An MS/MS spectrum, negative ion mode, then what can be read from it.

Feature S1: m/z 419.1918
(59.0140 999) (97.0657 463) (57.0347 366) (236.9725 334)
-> Ion formula C19H31O10-; adduct and structure open. Eluted at 20.5 min. Energy setting: 30.
Peak assignments: 97.0657 = C6H9O-; 59.0140 = C2H3O2-; 57.0347 = C3H5O-

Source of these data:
Instrument: Thermo Orbitrap ID-X Tribrid
Preparation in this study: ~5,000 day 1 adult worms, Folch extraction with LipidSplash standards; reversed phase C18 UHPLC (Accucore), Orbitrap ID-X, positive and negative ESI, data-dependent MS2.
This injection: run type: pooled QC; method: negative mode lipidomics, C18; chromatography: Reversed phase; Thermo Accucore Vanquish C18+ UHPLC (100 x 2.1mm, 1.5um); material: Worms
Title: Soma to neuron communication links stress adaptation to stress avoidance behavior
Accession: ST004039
